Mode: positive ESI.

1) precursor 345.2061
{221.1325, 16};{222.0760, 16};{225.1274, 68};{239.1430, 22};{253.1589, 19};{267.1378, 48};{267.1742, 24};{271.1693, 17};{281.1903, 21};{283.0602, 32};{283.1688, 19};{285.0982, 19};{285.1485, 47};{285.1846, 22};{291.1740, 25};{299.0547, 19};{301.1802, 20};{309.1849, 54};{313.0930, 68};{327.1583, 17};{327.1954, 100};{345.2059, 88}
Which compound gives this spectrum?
Composition C21H29O4+; not identified further. Class: Steroids and steroid derivatives. Elutes at 25.8 min.
Fragment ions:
m/z 345.2059 C21H29O4+ (precursor)
m/z 327.1954 C21H27O3+ (loss of H2O)
m/z 309.1849 C21H25O2+ (loss of 2 H2O)
m/z 301.1802 C19H25O3+ (loss of C2H4O)
m/z 291.1740 C21H23O+ (loss of 3 H2O)
m/z 285.1846 C19H25O2+ (loss of C2H4O2)
m/z 285.1485 C18H21O3+ (loss of C3H8O)
m/z 283.1688 C19H23O2+ (loss of C2H6O2)
m/z 281.1903 C20H25O+ (loss of CH2O2 + H2O)
m/z 271.1693 C18H23O2+ (loss of C3H6O2)
m/z 267.1742 C19H23O+ (loss of C2H6O3)
m/z 267.1378 C18H19O2+ (loss of C3H10O2)
m/z 253.1589 C18H21O+ (loss of C3H8O3)
m/z 239.1430 C17H19O+
m/z 225.1274 C16H17O+

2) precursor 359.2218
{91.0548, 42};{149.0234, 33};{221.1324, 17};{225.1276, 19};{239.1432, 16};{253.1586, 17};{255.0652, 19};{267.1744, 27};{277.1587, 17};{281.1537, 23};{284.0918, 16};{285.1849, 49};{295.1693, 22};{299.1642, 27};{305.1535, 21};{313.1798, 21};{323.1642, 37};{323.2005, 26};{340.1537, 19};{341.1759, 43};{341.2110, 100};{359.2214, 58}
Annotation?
Composition C22H31O4+; not identified further. Another ion of the same compound would help confirm this. Elutes at 27.5 min.
Fragment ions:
m/z 359.2214 C22H31O4+ (precursor)
m/z 341.2110 C22H29O3+ (loss of H2O)
m/z 323.2005 C22H27O2+ (loss of 2 H2O)
m/z 313.1798 C20H25O3+ (loss of C2H6O)
m/z 299.1642 C19H23O3+ (loss of C3H8O)
m/z 295.1693 C20H23O2+ (loss of C2H8O2)
m/z 285.1849 C19H25O2+ (loss of C3H6O2)
m/z 281.1537 C19H21O2+ (loss of C3H10O2)
m/z 277.1587 C20H21O+ (loss of C2H10O3)
m/z 267.1744 C19H23O+ (loss of C3H8O3)
m/z 253.1586 C18H21O+
m/z 239.1432 C17H19O+
m/z 225.1276 C16H17O+
m/z 149.0234 C8H5O3+
m/z 91.0548 C7H7+

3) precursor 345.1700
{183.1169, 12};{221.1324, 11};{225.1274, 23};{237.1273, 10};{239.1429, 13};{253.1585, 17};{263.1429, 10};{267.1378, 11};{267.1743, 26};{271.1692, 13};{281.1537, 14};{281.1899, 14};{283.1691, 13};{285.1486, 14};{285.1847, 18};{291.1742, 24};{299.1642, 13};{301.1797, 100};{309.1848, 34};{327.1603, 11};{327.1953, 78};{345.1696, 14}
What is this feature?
Composition C20H25O5+; not identified further. Elutes at 27.0 min.
Fragment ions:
m/z 345.1696 C20H25O5+ (precursor)
m/z 327.1603 C20H23O4+ (loss of H2O)
m/z 301.1797 C19H25O3+ (loss of CO2)
m/z 299.1642 C19H23O3+ (loss of CH2O2)
m/z 285.1486 C18H21O3+ (loss of C2H4O2)
m/z 283.1691 C19H23O2+ (loss of CH2O3)
m/z 281.1537 C19H21O2+ (loss of CH2O2 + H2O)
m/z 271.1692 C18H23O2+ (loss of C2H2O3)
m/z 267.1743 C19H23O+ (loss of CH2O4)
m/z 267.1378 C18H19O2+ (loss of C2H6O3)
m/z 263.1429 C19H19O+ (loss of CH6O4)
m/z 253.1585 C18H21O+ (loss of C2H4O4)
m/z 239.1429 C17H19O+
m/z 237.1273 C17H17O+
m/z 225.1274 C16H17O+
m/z 221.1324 C17H17+
m/z 183.1169 C14H15+

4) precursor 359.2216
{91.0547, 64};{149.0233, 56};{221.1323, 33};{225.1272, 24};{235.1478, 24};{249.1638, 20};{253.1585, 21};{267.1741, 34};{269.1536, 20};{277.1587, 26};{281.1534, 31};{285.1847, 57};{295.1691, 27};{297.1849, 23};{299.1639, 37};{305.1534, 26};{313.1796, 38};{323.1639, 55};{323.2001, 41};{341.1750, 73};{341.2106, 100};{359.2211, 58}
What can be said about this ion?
Composition C22H31O4+; not identified further. Another ion of the same compound would help confirm this. Elutes at 27.2 min.
Fragment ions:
m/z 359.2211 C22H31O4+ (precursor)
m/z 341.2106 C22H29O3+ (loss of H2O)
m/z 323.2001 C22H27O2+ (loss of 2 H2O)
m/z 313.1796 C20H25O3+ (loss of C2H6O)
m/z 299.1639 C19H23O3+ (loss of C3H8O)
m/z 297.1849 C20H25O2+ (loss of C2H6O2)
m/z 295.1691 C20H23O2+ (loss of C2H8O2)
m/z 285.1847 C19H25O2+ (loss of C3H6O2)
m/z 281.1534 C19H21O2+ (loss of C3H10O2)
m/z 277.1587 C20H21O+ (loss of C2H10O3)
m/z 269.1536 C18H21O2+ (loss of C4H10O2)
m/z 267.1741 C19H23O+ (loss of C3H8O3)
m/z 253.1585 C18H21O+
m/z 249.1638 C19H21+
m/z 225.1272 C16H17O+
m/z 149.0233 C8H5O3+
m/z 91.0547 C7H7+

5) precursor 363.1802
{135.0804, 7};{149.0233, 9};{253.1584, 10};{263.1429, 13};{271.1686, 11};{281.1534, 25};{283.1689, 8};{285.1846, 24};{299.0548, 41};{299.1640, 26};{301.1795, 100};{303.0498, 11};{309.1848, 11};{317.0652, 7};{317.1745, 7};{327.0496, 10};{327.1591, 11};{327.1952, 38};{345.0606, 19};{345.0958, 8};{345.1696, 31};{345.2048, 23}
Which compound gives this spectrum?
Ion C20H27O6+, likely [M+H]+ of C20H26O6; structure open. Elutes at 27.0 min.
Fragment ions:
m/z 345.1696 C20H25O5+ (loss of H2O)
m/z 327.1591 C20H23O4+ (loss of 2 H2O)
m/z 317.1745 C19H25O4+ (loss of CH2O2)
m/z 301.1795 C19H25O3+ (loss of CH2O3)
m/z 299.1640 C19H23O3+ (loss of CH2O2 + H2O)
m/z 285.1846 C19H25O2+ (loss of CH2O4)
m/z 283.1689 C19H23O2+ (loss of CH4O4)
m/z 281.1534 C19H21O2+ (loss of CH6O4)
m/z 271.1686 C18H23O2+ (loss of C2H4O4)
m/z 263.1429 C19H19O+
m/z 253.1584 C18H21O+
m/z 149.0233 C8H5O3+
m/z 135.0804 C9H11O+

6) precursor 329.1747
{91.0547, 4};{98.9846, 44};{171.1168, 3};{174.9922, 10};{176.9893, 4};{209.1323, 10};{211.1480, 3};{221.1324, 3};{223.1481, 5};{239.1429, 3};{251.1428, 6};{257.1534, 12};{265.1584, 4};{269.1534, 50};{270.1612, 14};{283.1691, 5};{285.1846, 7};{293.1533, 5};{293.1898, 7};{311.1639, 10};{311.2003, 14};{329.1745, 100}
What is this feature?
Composition C20H25O4+; not identified further. Elutes at 26.4 min.
Fragment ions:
m/z 329.1745 C20H25O4+ (precursor)
m/z 311.1639 C20H23O3+ (loss of H2O)
m/z 293.1533 C20H21O2+ (loss of 2 H2O)
m/z 285.1846 C19H25O2+ (loss of CO2)
m/z 283.1691 C19H23O2+ (loss of CH2O2)
m/z 270.1612 C18H22O2+•
m/z 269.1534 C18H21O2+ (loss of C2H4O2)
m/z 265.1584 C19H21O+ (loss of CH2O2 + H2O)
m/z 257.1534 C17H21O2+ (loss of C3H4O2)
m/z 251.1428 C18H19O+ (loss of C2H6O3)
m/z 239.1429 C17H19O+ (loss of C3H6O3)
m/z 223.1481 C17H19+
m/z 221.1324 C17H17+
m/z 211.1480 C16H19+
m/z 209.1323 C16H17+
m/z 171.1168 C13H15+
m/z 91.0547 C7H7+

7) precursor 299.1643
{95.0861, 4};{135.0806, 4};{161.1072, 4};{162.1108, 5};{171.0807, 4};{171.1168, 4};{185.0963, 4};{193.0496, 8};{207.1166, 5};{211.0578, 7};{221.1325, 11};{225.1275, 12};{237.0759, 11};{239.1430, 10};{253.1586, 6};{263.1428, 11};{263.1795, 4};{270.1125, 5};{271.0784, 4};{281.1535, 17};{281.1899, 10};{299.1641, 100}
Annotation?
Composition C19H23O3+; not identified further. Elutes at 27.4 min.
Fragment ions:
m/z 299.1641 C19H23O3+ (precursor)
m/z 281.1535 C19H21O2+ (loss of H2O)
m/z 263.1428 C19H19O+ (loss of 2 H2O)
m/z 253.1586 C18H21O+ (loss of CH2O2)
m/z 239.1430 C17H19O+ (loss of C2H4O2)
m/z 225.1275 C16H17O+ (loss of C3H6O2)
m/z 221.1325 C17H17+ (loss of C2H6O3)
m/z 207.1166 C16H15+ (loss of C3H8O3)
m/z 185.0963 C13H13O+
m/z 171.1168 C13H15+
m/z 171.0807 C12H11O+
m/z 135.0806 C9H11O+
m/z 95.0861 C7H11+

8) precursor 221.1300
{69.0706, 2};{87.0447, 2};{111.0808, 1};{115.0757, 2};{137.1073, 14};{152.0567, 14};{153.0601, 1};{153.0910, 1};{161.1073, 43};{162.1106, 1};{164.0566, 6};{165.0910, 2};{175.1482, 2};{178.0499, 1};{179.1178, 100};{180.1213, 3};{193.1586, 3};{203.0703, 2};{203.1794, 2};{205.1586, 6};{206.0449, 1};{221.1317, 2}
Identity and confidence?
Ion C12H17N2O2+, likely [M+H]+ of C12H16N2O2; structure open. Class: Benzene and substituted derivatives. Elutes at 26.9 min.
Fragment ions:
m/z 179.1178 C10H15N2O+ (loss of C2H2O)
m/z 161.1073 C10H13N2+ (loss of C2H4O2)
m/z 137.1073 C8H13N2+ (loss of C4H4O2)
Possible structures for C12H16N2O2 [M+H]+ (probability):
N-(2-acetamido-4,5-dimethylphenyl)acetamide, CC(=O)Nc1cc(C)c(C)cc1NC(C)=O 0.30
something else 0.70

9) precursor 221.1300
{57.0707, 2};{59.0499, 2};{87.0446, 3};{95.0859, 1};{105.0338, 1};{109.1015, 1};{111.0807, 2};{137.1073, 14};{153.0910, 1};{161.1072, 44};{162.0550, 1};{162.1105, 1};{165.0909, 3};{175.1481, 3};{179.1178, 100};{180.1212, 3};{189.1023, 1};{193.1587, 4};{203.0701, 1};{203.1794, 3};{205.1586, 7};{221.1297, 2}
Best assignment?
Ion C12H17N2O2+, likely [M+H]+ of C12H16N2O2; structure open. Class: Benzene and substituted derivatives. Elutes at 25.8 min.
Fragment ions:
m/z 221.1297 C12H17N2O2+ (precursor)
m/z 179.1178 C10H15N2O+ (loss of C2H2O)
m/z 161.1072 C10H13N2+ (loss of C2H4O2)
m/z 137.1073 C8H13N2+ (loss of C4H4O2)
Possible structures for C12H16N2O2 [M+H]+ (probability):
N-(2-acetamido-4,5-dimethylphenyl)acetamide, CC(=O)Nc1cc(C)c(C)cc1NC(C)=O 0.30
something else 0.70

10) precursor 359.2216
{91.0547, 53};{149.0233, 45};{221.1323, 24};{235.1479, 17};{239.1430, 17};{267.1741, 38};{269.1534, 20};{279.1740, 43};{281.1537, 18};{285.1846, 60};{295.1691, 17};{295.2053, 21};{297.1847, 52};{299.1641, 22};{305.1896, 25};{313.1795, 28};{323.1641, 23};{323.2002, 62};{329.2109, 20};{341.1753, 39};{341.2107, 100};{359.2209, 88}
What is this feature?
Composition C22H31O4+; not identified further. Elutes at 26.7 min.
Fragment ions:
m/z 359.2209 C22H31O4+ (precursor)
m/z 341.2107 C22H29O3+ (loss of H2O)
m/z 329.2109 C21H29O3+ (loss of CH2O)
m/z 323.2002 C22H27O2+ (loss of 2 H2O)
m/z 313.1795 C20H25O3+ (loss of C2H6O)
m/z 305.1896 C22H25O+ (loss of 3 H2O)
m/z 299.1641 C19H23O3+ (loss of C3H8O)
m/z 297.1847 C20H25O2+ (loss of C2H6O2)
m/z 295.2053 C21H27O+ (loss of CH2O2 + H2O)
m/z 295.1691 C20H23O2+ (loss of C2H8O2)
m/z 285.1846 C19H25O2+ (loss of C3H6O2)
m/z 281.1537 C19H21O2+ (loss of C3H10O2)
m/z 279.1740 C20H23O+ (loss of C2H8O3)
m/z 269.1534 C18H21O2+ (loss of C4H10O2)
m/z 267.1741 C19H23O+ (loss of C3H8O3)
m/z 239.1430 C17H19O+
m/z 149.0233 C8H5O3+
m/z 91.0547 C7H7+

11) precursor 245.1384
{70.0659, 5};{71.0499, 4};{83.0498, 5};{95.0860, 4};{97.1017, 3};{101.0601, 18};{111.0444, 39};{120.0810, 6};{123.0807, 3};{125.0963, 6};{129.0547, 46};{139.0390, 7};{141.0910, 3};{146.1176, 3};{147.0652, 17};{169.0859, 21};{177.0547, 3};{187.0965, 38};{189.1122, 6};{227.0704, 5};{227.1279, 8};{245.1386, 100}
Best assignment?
C12H21O5+ fits the precursor and fragments; [M+H]+ of C12H20O5. Structure not assigned. Elutes at 26.9 min.
Fragment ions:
m/z 245.1386 C12H21O5+ (precursor)
m/z 227.1279 C12H19O4+ (loss of H2O)
m/z 189.1122 C9H17O4+ (loss of C3H4O)
m/z 187.0965 C9H15O4+ (loss of C3H6O)
m/z 169.0859 C9H13O3+ (loss of C3H8O2)
m/z 147.0652 C6H11O4+ (loss of C6H10O)
m/z 141.0910 C8H13O2+
m/z 129.0547 C6H9O3+
m/z 125.0963 C8H13O+
m/z 123.0807 C8H11O+
m/z 111.0444 C6H7O2+
m/z 101.0601 C5H9O2+
m/z 97.1017 C7H13+
m/z 95.0860 C7H11+
m/z 83.0498 C5H7O+
m/z 71.0499 C4H7O+

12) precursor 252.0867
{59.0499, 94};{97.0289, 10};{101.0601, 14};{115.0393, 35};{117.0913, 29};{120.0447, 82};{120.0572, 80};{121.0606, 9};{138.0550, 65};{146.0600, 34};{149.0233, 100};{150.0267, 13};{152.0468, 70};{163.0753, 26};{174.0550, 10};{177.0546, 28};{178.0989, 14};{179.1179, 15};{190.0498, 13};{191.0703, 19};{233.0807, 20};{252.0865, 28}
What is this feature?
Ion C12H14NO5+, likely [M+H]+ of C12H13NO5; structure open. Elutes at 27.0 min.
Fragment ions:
m/z 252.0865 C12H14NO5+ (precursor)
m/z 191.0703 C11H11O3+ (loss of CH3NO2)
m/z 190.0498 C10H8NO3+ (loss of C2H6O2)
m/z 178.0989 C11H14O2+•
m/z 177.0546 C10H9O3+ (loss of C2H5NO2)
m/z 174.0550 C10H8NO2+ (loss of C2H6O3)
m/z 163.0753 C10H11O2+ (loss of C2H3NO3)
m/z 152.0468 C8H8O3+•
m/z 149.0233 C8H5O3+
m/z 146.0600 C9H8NO+
m/z 138.0550 C7H8NO2+
m/z 120.0572 C8H8O+•
m/z 120.0447 C7H6NO+
m/z 115.0393 C5H7O3+
m/z 101.0601 C5H9O2+
m/z 97.0289 C5H5O2+
m/z 59.0499 C3H7O+

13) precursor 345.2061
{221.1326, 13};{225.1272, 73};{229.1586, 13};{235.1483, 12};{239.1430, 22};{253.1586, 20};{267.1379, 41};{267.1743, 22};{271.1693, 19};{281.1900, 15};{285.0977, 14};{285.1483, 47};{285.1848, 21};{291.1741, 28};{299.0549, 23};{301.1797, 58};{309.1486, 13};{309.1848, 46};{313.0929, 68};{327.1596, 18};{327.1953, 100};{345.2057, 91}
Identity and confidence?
Composition C21H29O4+; not identified further. Class: Steroids and steroid derivatives. Elutes at 26.1 min.
Fragment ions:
m/z 345.2057 C21H29O4+ (precursor)
m/z 327.1953 C21H27O3+ (loss of H2O)
m/z 309.1848 C21H25O2+ (loss of 2 H2O)
m/z 301.1797 C19H25O3+ (loss of C2H4O)
m/z 291.1741 C21H23O+ (loss of 3 H2O)
m/z 285.1848 C19H25O2+ (loss of C2H4O2)
m/z 285.1483 C18H21O3+ (loss of C3H8O)
m/z 281.1900 C20H25O+ (loss of CH2O2 + H2O)
m/z 271.1693 C18H23O2+ (loss of C3H6O2)
m/z 267.1743 C19H23O+ (loss of C2H6O3)
m/z 267.1379 C18H19O2+ (loss of C3H10O2)
m/z 253.1586 C18H21O+ (loss of C3H8O3)
m/z 239.1430 C17H19O+
m/z 235.1483 C18H19+
m/z 229.1586 C16H21O+
m/z 225.1272 C16H17O+

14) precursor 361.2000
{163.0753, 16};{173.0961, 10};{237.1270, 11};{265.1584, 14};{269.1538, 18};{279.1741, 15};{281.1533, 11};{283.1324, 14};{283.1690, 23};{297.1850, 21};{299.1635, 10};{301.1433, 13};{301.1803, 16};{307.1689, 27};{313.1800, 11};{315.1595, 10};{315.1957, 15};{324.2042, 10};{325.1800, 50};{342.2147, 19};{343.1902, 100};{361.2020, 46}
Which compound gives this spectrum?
Composition C21H29O5+; not identified further. Class: Steroids and steroid derivatives. Elutes at 26.5 min.
Fragment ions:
m/z 361.2020 C21H29O5+ (precursor)
m/z 343.1902 C21H27O4+ (loss of H2O)
m/z 325.1800 C21H25O3+ (loss of 2 H2O)
m/z 315.1957 C20H27O3+ (loss of CH2O2)
m/z 315.1595 C19H23O4+ (loss of C2H6O)
m/z 313.1800 C20H25O3+ (loss of CH4O2)
m/z 307.1689 C21H23O2+ (loss of 3 H2O)
m/z 301.1803 C19H25O3+ (loss of C2H4O2)
m/z 301.1433 C18H21O4+ (loss of C3H8O)
m/z 299.1635 C19H23O3+ (loss of C2H6O2)
m/z 297.1850 C20H25O2+ (loss of CH2O2 + H2O)
m/z 283.1690 C19H23O2+ (loss of C2H6O3)
m/z 283.1324 C18H19O3+ (loss of C3H10O2)
m/z 281.1533 C19H21O2+ (loss of C2H8O3)
m/z 279.1741 C20H23O+ (loss of CH6O4)
m/z 269.1538 C18H21O2+ (loss of C3H8O3)
m/z 265.1584 C19H21O+ (loss of C2H8O4)
m/z 173.0961 C12H13O+
m/z 163.0753 C10H11O2+

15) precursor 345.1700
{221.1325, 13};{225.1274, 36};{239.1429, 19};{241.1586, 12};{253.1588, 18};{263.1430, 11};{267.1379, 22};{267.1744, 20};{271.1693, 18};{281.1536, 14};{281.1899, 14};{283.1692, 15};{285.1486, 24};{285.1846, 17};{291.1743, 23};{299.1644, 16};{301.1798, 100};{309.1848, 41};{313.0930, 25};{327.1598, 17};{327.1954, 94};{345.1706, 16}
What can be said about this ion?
Composition C20H25O5+; not identified further. Elutes at 26.8 min.
Fragment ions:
m/z 345.1706 C20H25O5+ (precursor)
m/z 327.1598 C20H23O4+ (loss of H2O)
m/z 301.1798 C19H25O3+ (loss of CO2)
m/z 299.1644 C19H23O3+ (loss of CH2O2)
m/z 285.1486 C18H21O3+ (loss of C2H4O2)
m/z 283.1692 C19H23O2+ (loss of CH2O3)
m/z 281.1536 C19H21O2+ (loss of CH2O2 + H2O)
m/z 271.1693 C18H23O2+ (loss of C2H2O3)
m/z 267.1744 C19H23O+ (loss of CH2O4)
m/z 267.1379 C18H19O2+ (loss of C2H6O3)
m/z 263.1430 C19H19O+ (loss of CH6O4)
m/z 253.1588 C18H21O+ (loss of C2H4O4)
m/z 241.1586 C17H21O+
m/z 239.1429 C17H19O+
m/z 225.1274 C16H17O+
m/z 221.1325 C17H17+

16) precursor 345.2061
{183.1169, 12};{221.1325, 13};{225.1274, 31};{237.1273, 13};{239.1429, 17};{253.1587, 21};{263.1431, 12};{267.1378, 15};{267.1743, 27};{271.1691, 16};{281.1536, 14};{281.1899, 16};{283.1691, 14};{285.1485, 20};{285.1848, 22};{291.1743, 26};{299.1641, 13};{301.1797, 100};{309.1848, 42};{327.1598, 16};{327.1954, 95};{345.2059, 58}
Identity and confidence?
Composition C21H29O4+; not identified further. Class: Steroids and steroid derivatives. Elutes at 26.9 min.
Fragment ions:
m/z 345.2059 C21H29O4+ (precursor)
m/z 327.1954 C21H27O3+ (loss of H2O)
m/z 309.1848 C21H25O2+ (loss of 2 H2O)
m/z 301.1797 C19H25O3+ (loss of C2H4O)
m/z 299.1641 C19H23O3+ (loss of C2H6O)
m/z 291.1743 C21H23O+ (loss of 3 H2O)
m/z 285.1848 C19H25O2+ (loss of C2H4O2)
m/z 285.1485 C18H21O3+ (loss of C3H8O)
m/z 283.1691 C19H23O2+ (loss of C2H6O2)
m/z 281.1899 C20H25O+ (loss of CH2O2 + H2O)
m/z 281.1536 C19H21O2+ (loss of C2H8O2)
m/z 271.1691 C18H23O2+ (loss of C3H6O2)
m/z 267.1743 C19H23O+ (loss of C2H6O3)
m/z 267.1378 C18H19O2+ (loss of C3H10O2)
m/z 263.1431 C19H19O+ (loss of C2H10O3)
m/z 253.1587 C18H21O+ (loss of C3H8O3)
m/z 239.1429 C17H19O+
m/z 225.1274 C16H17O+
m/z 183.1169 C14H15+

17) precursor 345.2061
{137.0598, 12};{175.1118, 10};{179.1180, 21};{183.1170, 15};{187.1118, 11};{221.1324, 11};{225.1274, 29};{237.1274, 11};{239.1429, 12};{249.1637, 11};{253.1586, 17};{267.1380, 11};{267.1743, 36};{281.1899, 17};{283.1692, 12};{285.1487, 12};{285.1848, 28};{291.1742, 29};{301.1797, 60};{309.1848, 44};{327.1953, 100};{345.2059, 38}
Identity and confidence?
Composition C21H29O4+; not identified further. Class: Steroids and steroid derivatives. Elutes at 27.4 min.
Fragment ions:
m/z 345.2059 C21H29O4+ (precursor)
m/z 327.1953 C21H27O3+ (loss of H2O)
m/z 309.1848 C21H25O2+ (loss of 2 H2O)
m/z 301.1797 C19H25O3+ (loss of C2H4O)
m/z 291.1742 C21H23O+ (loss of 3 H2O)
m/z 285.1848 C19H25O2+ (loss of C2H4O2)
m/z 285.1487 C18H21O3+ (loss of C3H8O)
m/z 283.1692 C19H23O2+ (loss of C2H6O2)
m/z 281.1899 C20H25O+ (loss of CH2O2 + H2O)
m/z 267.1743 C19H23O+ (loss of C2H6O3)
m/z 267.1380 C18H19O2+ (loss of C3H10O2)
m/z 253.1586 C18H21O+ (loss of C3H8O3)
m/z 249.1637 C19H21+ (loss of C2H8O4)
m/z 239.1429 C17H19O+
m/z 225.1274 C16H17O+
m/z 187.1118 C13H15O+
m/z 183.1170 C14H15+
m/z 175.1118 C12H15O+
m/z 137.0598 C8H9O2+

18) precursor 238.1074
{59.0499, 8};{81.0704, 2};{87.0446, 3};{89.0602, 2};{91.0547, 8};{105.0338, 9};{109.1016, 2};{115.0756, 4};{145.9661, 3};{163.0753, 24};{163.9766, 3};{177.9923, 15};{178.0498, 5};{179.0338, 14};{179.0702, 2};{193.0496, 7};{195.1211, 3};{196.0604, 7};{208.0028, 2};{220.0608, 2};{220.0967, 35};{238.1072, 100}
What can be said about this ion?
Composition C12H16NO4+; not identified further. Elutes at 26.9 min.
Fragment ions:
m/z 238.1072 C12H16NO4+ (precursor)
m/z 220.0967 C12H14NO3+ (loss of H2O)
m/z 196.0604 C9H10NO4+ (loss of C3H6)
m/z 193.0496 C10H9O4+ (loss of C2H7N)
m/z 179.0702 C10H11O3+ (loss of C2H5NO)
m/z 179.0338 C9H7O4+ (loss of C3H9N)
m/z 178.0498 C9H8NO3+ (loss of C3H8O)
m/z 163.0753 C10H11O2+ (loss of C2H5NO2)
m/z 115.0756 C6H11O2+
m/z 109.1016 C8H13+
m/z 105.0338 C7H5O+
m/z 91.0547 C7H7+
m/z 89.0602 C4H9O2+
m/z 87.0446 C4H7O2+
m/z 81.0704 C6H9+
m/z 59.0499 C3H7O+

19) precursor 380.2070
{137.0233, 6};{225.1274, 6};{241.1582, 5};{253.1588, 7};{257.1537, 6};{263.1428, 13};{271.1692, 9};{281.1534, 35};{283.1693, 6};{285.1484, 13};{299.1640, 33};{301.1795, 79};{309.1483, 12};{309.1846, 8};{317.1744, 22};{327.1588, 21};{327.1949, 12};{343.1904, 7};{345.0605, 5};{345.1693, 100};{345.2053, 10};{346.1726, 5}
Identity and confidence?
Ion C20H30NO6+, likely [M+NH4]+ of C20H26O6; structure open. Elutes at 27.0 min.
Fragment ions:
m/z 345.1693 C20H25O5+ (loss of H2O + NH3)
m/z 327.1588 C20H23O4+ (loss of 2 H2O + NH3)
m/z 317.1744 C19H25O4+ (loss of CH5NO2)
m/z 309.1483 C20H21O3+ (loss of H9NO3)
m/z 301.1795 C19H25O3+ (loss of CH5NO3)
m/z 299.1640 C19H23O3+ (loss of CH7NO3)
m/z 285.1484 C18H21O3+ (loss of C2H9NO3)
m/z 283.1693 C19H23O2+ (loss of CH7NO4)
m/z 281.1534 C19H21O2+ (loss of CH9NO4)
m/z 271.1692 C18H23O2+
m/z 263.1428 C19H19O+
m/z 257.1537 C17H21O2+
m/z 253.1588 C18H21O+
m/z 241.1582 C17H21O+
m/z 137.0233 C7H5O3+

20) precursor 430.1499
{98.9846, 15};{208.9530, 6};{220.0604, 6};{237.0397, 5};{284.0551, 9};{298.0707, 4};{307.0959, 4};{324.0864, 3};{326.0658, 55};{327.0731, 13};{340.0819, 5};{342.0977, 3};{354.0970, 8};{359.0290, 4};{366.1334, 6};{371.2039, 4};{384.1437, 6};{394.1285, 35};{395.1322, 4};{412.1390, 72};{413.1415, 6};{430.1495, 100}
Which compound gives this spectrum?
Ion C22H24NO8+, likely [M+H]+ of C22H23NO8; structure open. Elutes at 27.4 min.
Fragment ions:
m/z 430.1495 C22H24NO8+ (precursor)
m/z 412.1390 C22H22NO7+ (loss of H2O)
m/z 394.1285 C22H20NO6+ (loss of 2 H2O)
m/z 384.1437 C21H22NO6+ (loss of CH2O2)
m/z 366.1334 C21H20NO5+ (loss of CH2O2 + H2O)
m/z 354.0970 C19H16NO6+ (loss of C3H8O2)
m/z 342.0977 C18H16NO6+ (loss of C4H8O2)
m/z 340.0819 C18H14NO6+ (loss of C4H10O2)
m/z 327.0731 C17H13NO6+•
m/z 326.0658 C17H12NO6+
m/z 324.0864 C18H14NO5+
m/z 307.0959 C19H15O4+
m/z 298.0707 C16H12NO5+
m/z 284.0551 C15H10NO5+
m/z 237.0397 C11H9O6+
m/z 220.0604 C11H10NO4+

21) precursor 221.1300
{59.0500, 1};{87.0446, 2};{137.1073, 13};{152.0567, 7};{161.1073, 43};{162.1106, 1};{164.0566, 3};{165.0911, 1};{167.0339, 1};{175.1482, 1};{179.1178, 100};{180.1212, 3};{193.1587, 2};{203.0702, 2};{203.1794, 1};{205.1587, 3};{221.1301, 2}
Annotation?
Ion C12H17N2O2+, likely [M+H]+ of C12H16N2O2; structure open. Class: Benzene and substituted derivatives. Elutes at 26.3 min.
Fragment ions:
m/z 221.1301 C12H17N2O2+ (precursor)
m/z 179.1178 C10H15N2O+ (loss of C2H2O)
m/z 161.1073 C10H13N2+ (loss of C2H4O2)
m/z 137.1073 C8H13N2+ (loss of C4H4O2)
Possible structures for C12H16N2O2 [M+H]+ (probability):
N-(2-acetamido-4,5-dimethylphenyl)acetamide, CC(=O)Nc1cc(C)c(C)cc1NC(C)=O 0.30
something else 0.70

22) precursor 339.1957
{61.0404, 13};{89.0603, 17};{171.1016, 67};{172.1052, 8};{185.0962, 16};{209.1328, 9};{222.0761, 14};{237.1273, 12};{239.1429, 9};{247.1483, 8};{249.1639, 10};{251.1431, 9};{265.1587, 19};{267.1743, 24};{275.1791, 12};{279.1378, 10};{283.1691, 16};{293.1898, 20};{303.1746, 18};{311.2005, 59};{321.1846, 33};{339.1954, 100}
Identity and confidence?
Composition C22H27O3+; not identified further. Elutes at 27.6 min.
Fragment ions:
m/z 339.1954 C22H27O3+ (precursor)
m/z 321.1846 C22H25O2+ (loss of H2O)
m/z 311.2005 C21H27O2+ (loss of CO)
m/z 303.1746 C22H23O+ (loss of 2 H2O)
m/z 293.1898 C21H25O+ (loss of CH2O2)
m/z 283.1691 C19H23O2+ (loss of C3H4O)
m/z 279.1378 C19H19O2+ (loss of C3H8O)
m/z 275.1791 C21H23+ (loss of CH2O2 + H2O)
m/z 267.1743 C19H23O+ (loss of C3H4O2)
m/z 265.1587 C19H21O+ (loss of C3H6O2)
m/z 251.1431 C18H19O+ (loss of C4H8O2)
m/z 249.1639 C19H21+ (loss of C3H6O3)
m/z 247.1483 C19H19+ (loss of C3H8O3)
m/z 239.1429 C17H19O+
m/z 237.1273 C17H17O+
m/z 209.1328 C16H17+
m/z 185.0962 C13H13O+
m/z 171.1016 C9H15O3+

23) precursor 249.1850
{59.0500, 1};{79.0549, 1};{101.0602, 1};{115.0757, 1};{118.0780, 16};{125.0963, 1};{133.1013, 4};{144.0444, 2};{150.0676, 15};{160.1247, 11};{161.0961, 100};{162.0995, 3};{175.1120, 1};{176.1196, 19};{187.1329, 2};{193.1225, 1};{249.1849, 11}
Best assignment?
Composition C16H25O2+; not identified further. Elutes at 27.5 min.
Fragment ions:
m/z 249.1849 C16H25O2+ (precursor)
m/z 176.1196 C12H16O+•
m/z 161.0961 C11H13O+ (loss of C5H12O)
m/z 160.1247 C12H16+•
m/z 150.0676 C9H10O2+•
m/z 118.0780 C9H10+•

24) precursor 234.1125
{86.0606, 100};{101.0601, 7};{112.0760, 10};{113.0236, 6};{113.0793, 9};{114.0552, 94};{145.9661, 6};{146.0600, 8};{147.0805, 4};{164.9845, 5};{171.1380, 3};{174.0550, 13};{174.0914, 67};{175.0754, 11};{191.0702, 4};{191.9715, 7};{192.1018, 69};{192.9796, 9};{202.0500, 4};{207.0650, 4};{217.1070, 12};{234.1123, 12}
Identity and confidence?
Ion C13H16NO3+, likely [M+H]+ of C13H15NO3; structure open. Elutes at 26.9 min.
Fragment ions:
m/z 234.1123 C13H16NO3+ (precursor)
m/z 192.1018 C11H14NO2+ (loss of C2H2O)
m/z 175.0754 C11H11O2+ (loss of C2H5NO)
m/z 174.0914 C11H12NO+ (loss of C2H4O2)
m/z 174.0550 C10H8NO2+ (loss of C3H8O)
m/z 146.0600 C9H8NO+ (loss of C4H8O2)
m/z 114.0552 C5H8NO2+
m/z 113.0236 C5H5O3+
m/z 112.0760 C6H10NO+
m/z 101.0601 C5H9O2+
m/z 86.0606 C4H8NO+

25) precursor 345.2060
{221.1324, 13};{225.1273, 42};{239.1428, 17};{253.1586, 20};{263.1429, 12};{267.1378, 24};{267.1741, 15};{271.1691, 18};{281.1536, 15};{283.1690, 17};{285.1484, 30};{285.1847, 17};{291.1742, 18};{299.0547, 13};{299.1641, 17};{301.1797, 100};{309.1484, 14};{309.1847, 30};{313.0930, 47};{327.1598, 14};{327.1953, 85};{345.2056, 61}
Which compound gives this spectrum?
Composition C21H29O4+; not identified further. Class: Steroids and steroid derivatives. Elutes at 26.6 min.
Fragment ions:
m/z 345.2056 C21H29O4+ (precursor)
m/z 327.1953 C21H27O3+ (loss of H2O)
m/z 309.1847 C21H25O2+ (loss of 2 H2O)
m/z 301.1797 C19H25O3+ (loss of C2H4O)
m/z 299.1641 C19H23O3+ (loss of C2H6O)
m/z 291.1742 C21H23O+ (loss of 3 H2O)
m/z 285.1847 C19H25O2+ (loss of C2H4O2)
m/z 285.1484 C18H21O3+ (loss of C3H8O)
m/z 283.1690 C19H23O2+ (loss of C2H6O2)
m/z 281.1536 C19H21O2+ (loss of C2H8O2)
m/z 271.1691 C18H23O2+ (loss of C3H6O2)
m/z 267.1741 C19H23O+ (loss of C2H6O3)
m/z 267.1378 C18H19O2+ (loss of C3H10O2)
m/z 263.1429 C19H19O+ (loss of C2H10O3)
m/z 253.1586 C18H21O+ (loss of C3H8O3)
m/z 239.1428 C17H19O+
m/z 225.1273 C16H17O+

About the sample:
Species: Aspergillus nidulans
Acquired on: Q Exactive
Preparation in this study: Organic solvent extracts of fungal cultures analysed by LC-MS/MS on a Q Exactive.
Extract: organic solvent extract
Genotype: wild type
Strain: FGSC A4
Dataset: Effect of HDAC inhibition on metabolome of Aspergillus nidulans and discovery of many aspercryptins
Tags: HDAC inhibition, natural products, Secondary Metabolites, aspercryptin, fellutamide
